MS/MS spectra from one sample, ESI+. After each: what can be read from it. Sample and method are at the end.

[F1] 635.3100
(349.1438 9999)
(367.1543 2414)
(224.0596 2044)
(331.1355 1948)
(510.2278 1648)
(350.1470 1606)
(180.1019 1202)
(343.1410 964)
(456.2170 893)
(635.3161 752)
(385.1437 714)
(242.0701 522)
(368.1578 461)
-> No annotation. It comes off at 271 s.

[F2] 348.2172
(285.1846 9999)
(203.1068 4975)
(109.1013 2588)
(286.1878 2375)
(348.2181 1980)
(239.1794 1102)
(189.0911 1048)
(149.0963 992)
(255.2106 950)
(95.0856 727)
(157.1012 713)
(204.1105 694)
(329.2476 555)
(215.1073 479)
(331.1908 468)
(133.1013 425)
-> C20H30NO4+; most likely C20H26O4 as [M+NH4]+. No structure assigned. Class: Prenol lipids. It comes off at 274 s.
Fragment ions: 348.2181 = C20H30NO4+ (precursor) | 331.1908 = C20H27O4+ loss of NH3 | 285.1846 = C19H25O2+ loss of CH5NO2 | 255.2106 = C19H27+ loss of CH3NO4 | 239.1794 = C18H23+ loss of C2H7NO4 | 215.1073 = C14H15O2+ loss of C6H15NO2 | 203.1068 = C13H15O2+ loss of C7H15NO2 | 189.0911 = C12H13O2+ loss of C8H17NO2 | 157.1012 = C12H13+ loss of C8H17NO4 | 149.0963 = C10H13O+ loss of C10H17NO3 | 133.1013 = C10H13+ | 109.1013 = C8H13+ | 95.0856 = C7H11+
Structure candidates for C20H26O4 [M+NH4]+, most likely first: CC(C(=O)O)c1ccc2c(c1)CCC1C(C)(C(=O)O)CCCC21C: 0.36 | not listed: 0.64

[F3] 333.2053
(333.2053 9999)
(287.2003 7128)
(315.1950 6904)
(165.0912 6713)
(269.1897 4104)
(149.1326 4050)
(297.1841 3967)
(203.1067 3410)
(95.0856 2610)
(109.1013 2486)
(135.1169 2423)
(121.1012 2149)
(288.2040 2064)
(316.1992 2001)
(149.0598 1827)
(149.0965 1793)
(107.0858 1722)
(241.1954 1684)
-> Composition C20H29O4+; not identified further. It comes off at 274 s.
Fragment ions: 333.2053 = C20H29O4+ (precursor) | 315.1950 = C20H27O3+ loss of H2O | 297.1841 = C20H25O2+ loss of 2 H2O | 287.2003 = C19H27O2+ loss of CH2O2 | 269.1897 = C19H25O+ loss of CH2O2 + H2O | 241.1954 = C18H25+ loss of C2H4O4 | 203.1067 = C13H15O2+ loss of C7H14O2 | 165.0912 = C10H13O2+ loss of C10H16O2 | 149.1326 = C11H17+ loss of C9H12O4 | 149.0965 = C10H13O+ loss of C10H16O3 | 149.0598 = C9H9O2+ loss of C11H20O2 | 135.1169 = C10H15+ loss of C10H14O4 | 109.1013 = C8H13+ | 107.0858 = C8H11+ | 95.0856 = C7H11+

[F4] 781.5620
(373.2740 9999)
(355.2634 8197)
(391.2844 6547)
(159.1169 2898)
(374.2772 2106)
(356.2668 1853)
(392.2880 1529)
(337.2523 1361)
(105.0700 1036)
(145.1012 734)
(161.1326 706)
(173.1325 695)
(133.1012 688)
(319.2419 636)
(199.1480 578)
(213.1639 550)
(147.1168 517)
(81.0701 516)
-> Composition C48H77O8+; not identified further. It comes off at 275 s.
Fragment ions: 391.2844 = C24H39O4+ | 373.2740 = C24H37O3+ | 355.2634 = C24H35O2+ | 337.2523 = C24H33O+ | 319.2419 = C24H31+ | 213.1639 = C16H21+ | 199.1480 = C15H19+ | 173.1325 = C13H17+ | 161.1326 = C12H17+ | 159.1169 = C12H15+ | 147.1168 = C11H15+ | 145.1012 = C11H13+ | 133.1012 = C10H13+ | 105.0700 = C8H9+ | 81.0701 = C6H9+

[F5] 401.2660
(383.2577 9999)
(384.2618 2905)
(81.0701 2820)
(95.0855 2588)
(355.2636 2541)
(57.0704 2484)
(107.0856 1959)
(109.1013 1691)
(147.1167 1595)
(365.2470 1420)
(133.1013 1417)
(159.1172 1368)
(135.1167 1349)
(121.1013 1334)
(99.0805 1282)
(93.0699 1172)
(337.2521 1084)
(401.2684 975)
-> Composition C25H37O4+; not identified further. It comes off at 278 s.
Fragment ions: 401.2684 = C25H37O4+ (precursor) | 383.2577 = C25H35O3+ loss of H2O | 365.2470 = C25H33O2+ loss of 2 H2O | 355.2636 = C24H35O2+ loss of CH2O2 | 337.2521 = C24H33O+ loss of CH2O2 + H2O | 159.1172 = C12H15+ | 147.1167 = C11H15+ | 135.1167 = C10H15+ | 133.1013 = C10H13+ | 109.1013 = C8H13+ | 107.0856 = C8H11+ | 99.0805 = C6H11O+ | 95.0855 = C7H11+ | 93.0699 = C7H9+ | 81.0701 = C6H9+ | 57.0704 = C4H9+

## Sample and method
Organism: Rattus norvegicus
MS platform: Q Exactive
Study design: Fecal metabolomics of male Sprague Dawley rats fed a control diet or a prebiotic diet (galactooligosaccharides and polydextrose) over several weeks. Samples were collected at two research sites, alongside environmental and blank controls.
Sample metadata: material: feces
Dataset: ONR RatStudy
Repository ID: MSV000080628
